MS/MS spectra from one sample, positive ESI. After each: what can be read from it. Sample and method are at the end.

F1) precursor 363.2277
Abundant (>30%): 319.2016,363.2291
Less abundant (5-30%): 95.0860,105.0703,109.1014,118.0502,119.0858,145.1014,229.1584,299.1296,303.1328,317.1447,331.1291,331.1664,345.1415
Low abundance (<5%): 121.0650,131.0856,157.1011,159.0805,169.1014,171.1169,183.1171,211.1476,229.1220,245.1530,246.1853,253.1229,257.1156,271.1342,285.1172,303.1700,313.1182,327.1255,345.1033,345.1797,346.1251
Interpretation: The ion is C20H31N2O4+. Confidence 0.92. It comes off at 248 s.
Peaks: 95.0860 C7H11+ | 105.0703 C8H9+ | 109.1014 C8H13+ | 118.0502 C4H8NO3+ | 119.0858 C9H11+ | 121.0650 C8H9O+ | 131.0856 C10H11+ | 145.1014 C11H13+ | 157.1011 C12H13+ | 159.0805 C11H11O+ | 169.1014 C13H13+ | 171.1169 C13H15+ | 183.1171 C14H15+ | 229.1220 C15H17O2+ | 246.1853 C16H24NO+ | 253.1229 C17H17O2+ | 271.1342 C17H19O3+ (C3H12N2O lost) | 319.2016 C18H27N2O3+ (C2H4O lost) | 363.2291 C20H31N2O4+ (precursor)

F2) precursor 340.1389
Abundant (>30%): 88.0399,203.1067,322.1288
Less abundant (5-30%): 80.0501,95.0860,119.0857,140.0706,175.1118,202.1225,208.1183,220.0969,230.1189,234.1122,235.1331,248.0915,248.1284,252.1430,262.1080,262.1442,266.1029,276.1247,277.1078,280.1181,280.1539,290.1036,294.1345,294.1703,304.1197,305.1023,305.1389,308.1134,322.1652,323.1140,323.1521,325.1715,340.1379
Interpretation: Likely formula C16H21NO7 ([M+H]+, ion C16H22NO7+). Confidence 0.84. It comes off at 250 s.
Peaks: 80.0501 C5H6N+ | 88.0399 C3H6NO2+ | 95.0860 C7H11+ | 119.0857 C9H11+ | 140.0706 C7H10NO2+ | 175.1118 C12H15O+ | 202.1225 C13H16NO+ | 203.1067 C13H15O2+ | 208.1183 C8H18NO5+ | 220.0969 C12H14NO3+ | 230.1189 C14H16NO2+ | 234.1122 C13H16NO3+ | 235.1331 C14H19O3+ | 248.0915 C13H14NO4+ (C3H8O3 lost) | 248.1284 C14H18NO3+ (C2H4O4 lost) | 262.1080 C14H16NO4+ (C2H6O3 lost) | 262.1442 C15H20NO3+ (CH2O4 lost) | 266.1029 C13H16NO5+ (C3H6O2 lost) | 276.1247 C15H18NO4+ (CH2O2 + H2O lost) | 277.1078 C15H17O5+ (CH5NO2 lost) | 280.1181 C14H18NO5+ (C2H4O2 lost) | 290.1036 C15H16NO5+ (CH6O2 lost) | 294.1345 C15H20NO5+ (CH2O2 lost) | 304.1197 C16H18NO5+ (2 H2O lost) | 305.1023 C16H17O6+ (H2O + NH3 lost) | 308.1134 C15H18NO6+ (CH4O lost) | 322.1288 C16H20NO6+ (H2O lost) | 323.1140 C16H19O7+ (NH3 lost) | 340.1379 C16H22NO7+ (precursor)

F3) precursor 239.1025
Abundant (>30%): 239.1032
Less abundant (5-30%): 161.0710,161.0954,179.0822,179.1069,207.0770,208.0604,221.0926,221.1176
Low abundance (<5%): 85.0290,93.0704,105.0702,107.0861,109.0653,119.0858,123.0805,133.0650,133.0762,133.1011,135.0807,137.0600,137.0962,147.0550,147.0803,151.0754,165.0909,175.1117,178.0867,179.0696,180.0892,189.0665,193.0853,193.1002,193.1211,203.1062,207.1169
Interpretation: Likely formula C11H14N2O4 ([M+H]+, ion C11H15N2O4+). Confidence 0.94. It comes off at 253 s.
Possible structures for C11H14N2O4 [M+H]+ (probability): 3-[5-(3-methoxy-3-oxopropyl)pyrazin-2-yl]propanoic acid, COC(=O)CCc1cnc(CCC(=O)O)cn1: 17% | something else: 83%
Peaks: 85.0290 C4H5O2+ | 93.0704 C7H9+ | 105.0702 C8H9+ | 107.0861 C8H11+ | 109.0653 C7H9O+ | 119.0858 C9H11+ | 123.0805 C8H11O+ | 133.0650 C9H9O+ | 133.0762 C8H9N2+ | 133.1011 C10H13+ | 135.0807 C9H11O+ | 137.0600 C8H9O2+ | 137.0962 C9H13O+ | 147.0550 C8H7N2O+ (C3H8O3 lost) | 147.0803 C10H11O+ (CH4N2O3 lost) | 151.0754 C9H11O2+ (C2H4N2O2 lost) | 161.0710 C9H9N2O+ (C2H6O3 lost) | 165.0909 C10H13O2+ (CH2N2O2 lost) | 178.0867 C10H12NO2+ (CH3NO2 lost) | 179.0822 C9H11N2O2+ (C2H4O2 lost) | 180.0892 C9H12N2O2+• | 189.0665 C10H9N2O2+ (CH6O2 lost) | 207.0770 C10H11N2O3+ (CH4O lost) | 208.0604 C10H10NO4+ (CH5N lost) | 221.0926 C11H13N2O3+ (H2O lost) | 239.1032 C11H15N2O4+ (precursor)

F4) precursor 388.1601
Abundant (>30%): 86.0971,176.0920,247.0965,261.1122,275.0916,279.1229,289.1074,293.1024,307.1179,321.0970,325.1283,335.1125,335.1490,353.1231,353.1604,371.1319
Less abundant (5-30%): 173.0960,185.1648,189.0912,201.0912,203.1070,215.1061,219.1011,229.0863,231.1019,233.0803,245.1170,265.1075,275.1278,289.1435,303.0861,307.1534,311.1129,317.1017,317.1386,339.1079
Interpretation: The ion is C17H26NO9+. Likely class: Prenol lipids. Confidence 1.00. It comes off at 254 s.
Peaks: 173.0960 C12H13O+ | 176.0920 C7H14NO4+ | 189.0912 C12H13O2+ | 201.0912 C13H13O2+ | 203.1070 C13H15O2+ | 229.0863 C14H13O3+ | 231.1019 C14H15O3+ | 247.0965 C14H15O4+ | 261.1122 C15H17O4+ | 265.1075 C14H17O5+ | 275.0916 C15H15O5+ | 275.1278 C16H19O4+ | 279.1229 C15H19O5+ | 289.1074 C16H17O5+ (CH9NO4 lost) | 293.1024 C15H17O6+ (C2H9NO3 lost) | 307.1179 C16H19O6+ (CH7NO3 lost) | 311.1129 C15H19O7+ (C2H7NO2 lost) | 321.0970 C16H17O7+ (CH9NO2 lost) | 325.1283 C16H21O7+ (CH5NO2 lost) | 335.1125 C17H19O7+ (2 H2O + NH3 lost) | 339.1079 C16H19O8+ (CH7NO lost) | 353.1231 C17H21O8+ (H2O + NH3 lost)

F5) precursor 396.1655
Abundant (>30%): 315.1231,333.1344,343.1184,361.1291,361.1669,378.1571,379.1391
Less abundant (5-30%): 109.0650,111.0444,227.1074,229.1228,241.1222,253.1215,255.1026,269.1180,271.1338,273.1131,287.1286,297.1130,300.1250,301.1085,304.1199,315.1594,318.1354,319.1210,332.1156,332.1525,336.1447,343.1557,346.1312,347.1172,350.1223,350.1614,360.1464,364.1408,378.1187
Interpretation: No annotation. It comes off at 256 s.

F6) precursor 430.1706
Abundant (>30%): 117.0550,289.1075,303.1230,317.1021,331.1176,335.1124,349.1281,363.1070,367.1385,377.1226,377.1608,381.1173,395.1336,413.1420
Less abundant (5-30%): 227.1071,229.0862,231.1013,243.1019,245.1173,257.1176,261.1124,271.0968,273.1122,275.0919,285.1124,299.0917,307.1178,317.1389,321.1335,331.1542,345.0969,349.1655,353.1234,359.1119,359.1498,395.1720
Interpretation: Likely formula C19H24O10 ([M+NH4]+, ion C19H28NO10+). Confidence 0.98. It comes off at 261 s.
Peaks: 117.0550 C5H9O3+ | 227.1071 C15H15O2+ | 229.0862 C14H13O3+ | 231.1013 C14H15O3+ | 245.1173 C15H17O3+ | 257.1176 C16H17O3+ | 261.1124 C15H17O4+ | 271.0968 C16H15O4+ | 273.1122 C16H17O4+ | 285.1124 C17H17O4+ | 289.1075 C16H17O5+ | 299.0917 C17H15O5+ | 303.1230 C17H19O5+ | 307.1178 C16H19O6+ | 317.1021 C17H17O6+ | 317.1389 C18H21O5+ | 321.1335 C17H21O6+ | 331.1176 C18H19O6+ (CH9NO4 lost) | 335.1124 C17H19O7+ (C2H9NO3 lost) | 345.0969 C18H17O7+ (CH11NO3 lost) | 349.1281 C18H21O7+ (CH7NO3 lost) | 353.1234 C17H21O8+ (C2H7NO2 lost) | 367.1385 C18H23O8+ (CH5NO2 lost) | 395.1336 C19H23O9+ (H2O + NH3 lost)

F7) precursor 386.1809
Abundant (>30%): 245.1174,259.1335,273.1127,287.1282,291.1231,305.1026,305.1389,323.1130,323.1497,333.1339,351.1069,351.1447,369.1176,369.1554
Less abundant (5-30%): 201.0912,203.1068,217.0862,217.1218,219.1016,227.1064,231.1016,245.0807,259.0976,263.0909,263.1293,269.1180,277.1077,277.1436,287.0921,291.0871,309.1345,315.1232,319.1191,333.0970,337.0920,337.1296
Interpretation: Likely formula C18H24O8 ([M+NH4]+, ion C18H28NO8+). Confidence 0.97. It comes off at 265 s.
Peaks: 201.0912 C13H13O2+ | 203.1068 C13H15O2+ | 219.1016 C13H15O3+ | 227.1064 C15H15O2+ | 245.1174 C15H17O3+ | 259.0976 C15H15O4+ | 259.1335 C16H19O3+ | 263.1293 C15H19O4+ | 269.1180 C17H17O3+ | 273.1127 C16H17O4+ | 277.1077 C15H17O5+ | 277.1436 C16H21O4+ | 287.0921 C16H15O5+ (C2H13NO3 lost) | 287.1282 C17H19O4+ (CH9NO4 lost) | 291.0871 C15H15O6+ (C3H13NO2 lost) | 291.1231 C16H19O5+ (C2H9NO3 lost) | 305.1026 C16H17O6+ (C2H11NO2 lost) | 305.1389 C17H21O5+ (CH7NO3 lost) | 309.1345 C16H21O6+ (C2H7NO2 lost) | 315.1232 C18H19O5+ (H9NO3 lost) | 319.1191 C17H19O6+ (CH9NO2 lost) | 323.1130 C16H19O7+ (C2H9NO lost) | 323.1497 C17H23O6+ (CH5NO2 lost) | 333.1339 C18H21O6+ (2 H2O + NH3 lost) | 337.1296 C17H21O7+ (CH7NO lost) | 351.1447 C18H23O7+ (H2O + NH3 lost) | 369.1554 C18H25O8+ (NH3 lost)

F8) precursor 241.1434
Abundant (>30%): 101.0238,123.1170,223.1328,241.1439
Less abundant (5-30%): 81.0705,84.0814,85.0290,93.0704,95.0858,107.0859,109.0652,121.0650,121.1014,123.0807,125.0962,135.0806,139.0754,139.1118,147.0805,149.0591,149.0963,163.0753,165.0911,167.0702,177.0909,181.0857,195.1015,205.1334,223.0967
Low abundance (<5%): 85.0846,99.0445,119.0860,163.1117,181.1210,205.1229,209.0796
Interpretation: Likely formula C13H20O4 ([M+H]+, ion C13H21O4+). Confidence 0.95. It comes off at 265 s.
Peaks: 81.0705 C6H9+ | 85.0290 C4H5O2+ | 93.0704 C7H9+ | 95.0858 C7H11+ | 99.0445 C5H7O2+ | 101.0238 C4H5O3+ | 107.0859 C8H11+ | 109.0652 C7H9O+ | 121.0650 C8H9O+ | 121.1014 C9H13+ | 123.0807 C8H11O+ | 123.1170 C9H15+ | 125.0962 C8H13O+ | 135.0806 C9H11O+ | 139.0754 C8H11O2+ | 139.1118 C9H15O+ | 147.0805 C10H11O+ (C3H10O3 lost) | 149.0963 C10H13O+ (C3H8O3 lost) | 163.0753 C10H11O2+ (C3H10O2 lost) | 163.1117 C11H15O+ (C2H6O3 lost) | 165.0911 C10H13O2+ (C3H8O2 lost) | 167.0702 C9H11O3+ (C4H10O lost) | 177.0909 C11H13O2+ (C2H8O2 lost) | 181.0857 C10H13O3+ (C3H8O lost) | 195.1015 C11H15O3+ (C2H6O lost) | 205.1229 C13H17O2+ (2 H2O lost) | 223.1328 C13H19O3+ (H2O lost) | 241.1439 C13H21O4+ (precursor)

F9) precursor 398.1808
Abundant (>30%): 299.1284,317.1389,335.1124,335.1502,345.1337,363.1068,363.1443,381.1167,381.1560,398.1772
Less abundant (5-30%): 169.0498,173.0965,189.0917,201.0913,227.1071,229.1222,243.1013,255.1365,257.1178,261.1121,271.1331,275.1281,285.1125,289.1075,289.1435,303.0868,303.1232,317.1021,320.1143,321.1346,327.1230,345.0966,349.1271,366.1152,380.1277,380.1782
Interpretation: Likely formula C19H24O8 ([M+NH4]+, ion C19H28NO8+). Confidence 0.95. It comes off at 266 s.
Peaks: 169.0498 C8H9O4+ | 173.0965 C12H13O+ | 189.0917 C12H13O2+ | 201.0913 C13H13O2+ | 229.1222 C15H17O2+ | 257.1178 C16H17O3+ | 261.1121 C15H17O4+ | 271.1331 C17H19O3+ | 275.1281 C16H19O4+ | 285.1125 C17H17O4+ | 289.1075 C16H17O5+ | 289.1435 C17H21O4+ | 299.1284 C18H19O4+ (CH9NO4 lost) | 303.0868 C16H15O6+ (C3H13NO2 lost) | 303.1232 C17H19O5+ (C2H9NO3 lost) | 317.1021 C17H17O6+ (C2H11NO2 lost) | 317.1389 C18H21O5+ (CH7NO3 lost) | 320.1143 C16H18NO6+ (C3H10O2 lost) | 321.1346 C17H21O6+ (C2H7NO2 lost) | 327.1230 C19H19O5+ (H9NO3 lost) | 335.1124 C17H19O7+ (C2H9NO lost) | 335.1502 C18H23O6+ (CH5NO2 lost) | 345.1337 C19H21O6+ (2 H2O + NH3 lost) | 363.1443 C19H23O7+ (H2O + NH3 lost) | 381.1560 C19H25O8+ (NH3 lost)

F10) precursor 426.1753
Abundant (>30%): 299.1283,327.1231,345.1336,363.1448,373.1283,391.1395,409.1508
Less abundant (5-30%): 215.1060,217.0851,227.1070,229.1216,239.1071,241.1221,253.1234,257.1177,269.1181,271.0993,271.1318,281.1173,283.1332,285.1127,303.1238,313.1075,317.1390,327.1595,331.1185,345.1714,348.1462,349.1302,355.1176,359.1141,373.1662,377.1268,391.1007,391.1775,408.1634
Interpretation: Likely formula C20H24O9 ([M+NH4]+, ion C20H28NO9+). Confidence 0.97. It comes off at 266 s.
Peaks: 227.1070 C15H15O2+ | 241.1221 C16H17O2+ | 253.1234 C17H17O2+ | 257.1177 C16H17O3+ | 269.1181 C17H17O3+ | 281.1173 C18H17O3+ | 283.1332 C18H19O3+ | 285.1127 C17H17O4+ | 299.1283 C18H19O4+ | 303.1238 C17H19O5+ | 313.1075 C18H17O5+ | 317.1390 C18H21O5+ | 327.1231 C19H19O5+ (CH9NO4 lost) | 331.1185 C18H19O6+ (C2H9NO3 lost) | 345.1336 C19H21O6+ (CH7NO3 lost) | 348.1462 C18H22NO6+ (C2H6O3 lost) | 349.1302 C18H21O7+ (C2H7NO2 lost) | 355.1176 C20H19O6+ (H9NO3 lost) | 359.1141 C19H19O7+ (CH9NO2 lost) | 363.1448 C19H23O7+ (CH5NO2 lost) | 373.1283 C20H21O7+ (2 H2O + NH3 lost) | 391.1395 C20H23O8+ (H2O + NH3 lost) | 409.1508 C20H25O9+ (NH3 lost)

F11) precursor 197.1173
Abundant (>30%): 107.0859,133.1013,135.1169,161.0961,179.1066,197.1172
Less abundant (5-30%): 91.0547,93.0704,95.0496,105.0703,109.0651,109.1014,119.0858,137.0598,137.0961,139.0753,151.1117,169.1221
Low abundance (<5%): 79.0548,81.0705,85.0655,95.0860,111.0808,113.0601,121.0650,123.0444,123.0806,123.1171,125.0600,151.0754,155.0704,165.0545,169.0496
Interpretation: Loliolide, C11H16O3, [M+H]+, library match (level 2). SMILES CC1(C)CC(O)CC2(C)OC(=O)C=C12. Compound class: Benzofurans. It comes off at 267 s.
Peaks: 79.0548 C6H7+ | 81.0705 C6H9+ | 91.0547 C7H7+ | 93.0704 C7H9+ | 95.0496 C6H7O+ | 95.0860 C7H11+ | 105.0703 C8H9+ (C3H8O3 lost) | 107.0859 C8H11+ (C3H6O3 lost) | 109.0651 C7H9O+ (C4H8O2 lost) | 109.1014 C8H13+ (C3H4O3 lost) | 113.0601 C6H9O2+ (C5H8O lost) | 119.0858 C9H11+ (C2H6O3 lost) | 121.0650 C8H9O+ (C3H8O2 lost) | 123.0444 C7H7O2+ (C4H10O lost) | 123.0806 C8H11O+ (C3H6O2 lost) | 123.1171 C9H15+ (C2H2O3 lost) | 133.1013 C10H13+ (CH2O2 + H2O lost) | 135.1169 C10H15+ (CH2O3 lost) | 137.0598 C8H9O2+ (C3H8O lost) | 137.0961 C9H13O+ (C2H4O2 lost) | 151.0754 C9H11O2+ (C2H6O lost) | 151.1117 C10H15O+ (CH2O2 lost) | 161.0961 C11H13O+ (2 H2O lost) | 169.1221 C10H17O2+ (CO lost) | 179.1066 C11H15O2+ (H2O lost) | 197.1172 C11H17O3+ (precursor)

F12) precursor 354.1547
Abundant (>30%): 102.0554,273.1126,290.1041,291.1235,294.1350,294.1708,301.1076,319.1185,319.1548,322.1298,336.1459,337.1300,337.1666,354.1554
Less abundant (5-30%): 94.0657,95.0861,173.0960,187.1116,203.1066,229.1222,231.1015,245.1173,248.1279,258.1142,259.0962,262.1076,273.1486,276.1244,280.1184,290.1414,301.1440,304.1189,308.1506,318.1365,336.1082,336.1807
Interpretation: The ion is C17H24NO7+. Confidence 1.00. It comes off at 270 s.
Peaks: 94.0657 C6H8N+ | 95.0861 C7H11+ | 102.0554 C4H8NO2+ | 173.0960 C12H13O+ | 187.1116 C13H15O+ | 203.1066 C13H15O2+ | 229.1222 C15H17O2+ | 231.1015 C14H15O3+ | 245.1173 C15H17O3+ | 248.1279 C14H18NO3+ | 258.1142 C15H16NO3+ (C2H8O4 lost) | 262.1076 C14H16NO4+ (C3H8O3 lost) | 273.1126 C16H17O4+ (CH7NO3 lost) | 276.1244 C15H18NO4+ (C2H6O3 lost) | 280.1184 C14H18NO5+ (C3H6O2 lost) | 290.1041 C15H16NO5+ (C2H8O2 lost) | 291.1235 C16H19O5+ (CH5NO2 lost) | 294.1350 C15H20NO5+ (C2H4O2 lost) | 301.1076 C17H17O5+ (2 H2O + NH3 lost) | 304.1189 C16H18NO5+ (CH6O2 lost) | 308.1506 C16H22NO5+ (CH2O2 lost) | 319.1185 C17H19O6+ (H2O + NH3 lost) | 322.1298 C16H20NO6+ (CH4O lost) | 336.1459 C17H22NO6+ (H2O lost) | 337.1300 C17H21O7+ (NH3 lost) | 354.1554 C17H24NO7+ (precursor)

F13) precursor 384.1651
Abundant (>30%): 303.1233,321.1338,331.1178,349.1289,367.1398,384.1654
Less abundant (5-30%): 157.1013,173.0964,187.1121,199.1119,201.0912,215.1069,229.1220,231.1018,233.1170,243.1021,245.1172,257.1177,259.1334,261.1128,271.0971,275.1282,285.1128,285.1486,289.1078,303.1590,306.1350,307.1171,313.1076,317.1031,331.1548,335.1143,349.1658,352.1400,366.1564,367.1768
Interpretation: The ion is C18H26NO8+. Confidence 1.00. It comes off at 271 s.
Peaks: 157.1013 C12H13+ | 173.0964 C12H13O+ | 187.1121 C13H15O+ | 199.1119 C14H15O+ | 201.0912 C13H13O2+ | 215.1069 C14H15O2+ | 229.1220 C15H17O2+ | 231.1018 C14H15O3+ | 233.1170 C14H17O3+ | 243.1021 C15H15O3+ | 245.1172 C15H17O3+ | 257.1177 C16H17O3+ | 259.1334 C16H19O3+ | 261.1128 C15H17O4+ | 271.0971 C16H15O4+ | 275.1282 C16H19O4+ | 285.1128 C17H17O4+ (CH9NO4 lost) | 289.1078 C16H17O5+ (C2H9NO3 lost) | 303.1233 C17H19O5+ (CH7NO3 lost) | 306.1350 C16H20NO5+ (C2H6O3 lost) | 313.1076 C18H17O5+ (H9NO3 lost) | 317.1031 C17H17O6+ (CH9NO2 lost) | 321.1338 C17H21O6+ (CH5NO2 lost) | 331.1178 C18H19O6+ (2 H2O + NH3 lost) | 335.1143 C17H19O7+ (CH7NO lost) | 349.1289 C18H21O7+ (H2O + NH3 lost) | 352.1400 C17H22NO7+ (CH4O lost) | 366.1564 C18H24NO7+ (H2O lost) | 367.1398 C18H23O8+ (NH3 lost) | 384.1654 C18H26NO8+ (precursor)

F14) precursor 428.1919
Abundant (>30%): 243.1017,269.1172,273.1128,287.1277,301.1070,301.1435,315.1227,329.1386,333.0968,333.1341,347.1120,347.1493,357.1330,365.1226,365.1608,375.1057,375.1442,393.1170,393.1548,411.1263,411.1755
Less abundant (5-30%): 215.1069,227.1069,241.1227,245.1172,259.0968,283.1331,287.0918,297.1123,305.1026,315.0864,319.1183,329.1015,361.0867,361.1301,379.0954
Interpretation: No annotation. It comes off at 272 s.

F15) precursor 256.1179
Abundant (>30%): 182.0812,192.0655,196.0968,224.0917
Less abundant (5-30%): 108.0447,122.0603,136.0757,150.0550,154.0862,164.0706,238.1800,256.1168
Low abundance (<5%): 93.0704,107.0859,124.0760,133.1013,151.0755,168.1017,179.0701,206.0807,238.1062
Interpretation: The ion is C12H18NO5+. Confidence 1.00. It comes off at 275 s.
Peaks: 93.0704 C7H9+ | 108.0447 C6H6NO+ | 122.0603 C7H8NO+ | 136.0757 C8H10NO+ | 150.0550 C8H8NO2+ | 154.0862 C8H12NO2+ | 164.0706 C9H10NO2+ (C3H8O3 lost) | 182.0812 C9H12NO3+ (C3H6O2 lost) | 192.0655 C10H10NO3+ (C2H8O2 lost) | 196.0968 C10H14NO3+ (C2H4O2 lost) | 224.0917 C11H14NO4+ (CH4O lost) | 256.1168 C12H18NO5+ (precursor)

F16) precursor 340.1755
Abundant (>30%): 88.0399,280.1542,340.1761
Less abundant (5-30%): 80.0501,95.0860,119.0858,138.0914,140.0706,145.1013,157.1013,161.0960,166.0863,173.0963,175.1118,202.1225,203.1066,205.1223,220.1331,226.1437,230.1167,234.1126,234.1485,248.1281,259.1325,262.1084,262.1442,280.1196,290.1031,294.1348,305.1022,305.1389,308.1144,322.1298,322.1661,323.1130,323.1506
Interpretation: The ion is C17H26NO6+. Likely class: Carboxylic acids and derivatives. Confidence 1.00. It comes off at 277 s.
Peaks: 80.0501 C5H6N+ | 88.0399 C3H6NO2+ | 95.0860 C7H11+ | 119.0858 C9H11+ | 138.0914 C8H12NO+ | 140.0706 C7H10NO2+ | 145.1013 C11H13+ | 157.1013 C12H13+ | 161.0960 C11H13O+ | 166.0863 C9H12NO2+ | 173.0963 C12H13O+ | 175.1118 C12H15O+ | 202.1225 C13H16NO+ | 203.1066 C13H15O2+ | 205.1223 C13H17O2+ | 220.1331 C13H18NO2+ | 226.1437 C12H20NO3+ | 234.1126 C13H16NO3+ | 248.1281 C14H18NO3+ (C3H8O3 lost) | 262.1084 C14H16NO4+ (C3H10O2 lost) | 262.1442 C15H20NO3+ (C2H6O3 lost) | 280.1196 C14H18NO5+ (C3H8O lost) | 280.1542 C15H22NO4+ (C2H4O2 lost) | 294.1348 C15H20NO5+ (C2H6O lost) | 305.1389 C17H21O5+ (H2O + NH3 lost) | 322.1661 C17H24NO5+ (H2O lost) | 323.1506 C17H23O6+ (NH3 lost) | 340.1761 C17H26NO6+ (precursor)

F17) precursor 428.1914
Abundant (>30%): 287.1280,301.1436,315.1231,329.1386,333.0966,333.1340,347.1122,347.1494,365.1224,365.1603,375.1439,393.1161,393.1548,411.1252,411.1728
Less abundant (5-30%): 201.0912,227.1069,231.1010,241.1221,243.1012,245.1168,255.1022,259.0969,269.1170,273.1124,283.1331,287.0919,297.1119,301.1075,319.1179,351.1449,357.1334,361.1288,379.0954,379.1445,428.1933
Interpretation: Likely formula C20H26O9 ([M+NH4]+, ion C20H30NO9+). Confidence 0.99. It comes off at 284 s.
Peaks: 201.0912 C13H13O2+ | 227.1069 C15H15O2+ | 283.1331 C18H19O3+ | 287.1280 C17H19O4+ | 301.1075 C17H17O5+ | 301.1436 C18H21O4+ | 315.1231 C18H19O5+ | 319.1179 C17H19O6+ | 329.1386 C19H21O5+ (CH9NO4 lost) | 333.1340 C18H21O6+ (C2H9NO3 lost) | 347.1494 C19H23O6+ (CH7NO3 lost) | 351.1449 C18H23O7+ (C2H7NO2 lost) | 357.1334 C20H21O6+ (H9NO3 lost) | 361.1288 C19H21O7+ (CH9NO2 lost) | 365.1603 C19H25O7+ (CH5NO2 lost) | 375.1439 C20H23O7+ (2 H2O + NH3 lost) | 393.1548 C20H25O8+ (H2O + NH3 lost) | 428.1933 C20H30NO9+ (precursor)

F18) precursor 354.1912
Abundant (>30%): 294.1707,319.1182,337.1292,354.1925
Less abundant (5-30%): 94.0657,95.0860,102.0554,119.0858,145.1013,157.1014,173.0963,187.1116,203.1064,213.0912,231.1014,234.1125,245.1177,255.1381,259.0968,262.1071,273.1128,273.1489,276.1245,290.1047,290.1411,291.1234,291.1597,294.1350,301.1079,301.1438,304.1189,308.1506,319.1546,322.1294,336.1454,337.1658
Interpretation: The ion is C18H28NO6+. Confidence 0.97. It comes off at 285 s.
Peaks: 95.0860 C7H11+ | 119.0858 C9H11+ | 145.1013 C11H13+ | 157.1014 C12H13+ | 173.0963 C12H13O+ | 187.1116 C13H15O+ | 203.1064 C13H15O2+ | 234.1125 C13H16NO3+ | 245.1177 C15H17O3+ | 255.1381 C17H19O2+ (CH9NO4 lost) | 259.0968 C15H15O4+ (C3H13NO2 lost) | 273.1128 C16H17O4+ (C2H11NO2 lost) | 273.1489 C17H21O3+ (CH7NO3 lost) | 276.1245 C15H18NO4+ (C3H10O2 lost) | 291.1234 C16H19O5+ (C2H9NO lost) | 291.1597 C17H23O4+ (CH5NO2 lost) | 294.1350 C15H20NO5+ (C3H8O lost) | 294.1707 C16H24NO4+ (C2H4O2 lost) | 301.1438 C18H21O4+ (2 H2O + NH3 lost) | 308.1506 C16H22NO5+ (C2H6O lost) | 319.1546 C18H23O5+ (H2O + NH3 lost) | 337.1658 C18H25O6+ (NH3 lost) | 354.1925 C18H28NO6+ (precursor)

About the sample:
Source given for the study: environmental samples
Mass spectrometer: Q Exactive
Preparation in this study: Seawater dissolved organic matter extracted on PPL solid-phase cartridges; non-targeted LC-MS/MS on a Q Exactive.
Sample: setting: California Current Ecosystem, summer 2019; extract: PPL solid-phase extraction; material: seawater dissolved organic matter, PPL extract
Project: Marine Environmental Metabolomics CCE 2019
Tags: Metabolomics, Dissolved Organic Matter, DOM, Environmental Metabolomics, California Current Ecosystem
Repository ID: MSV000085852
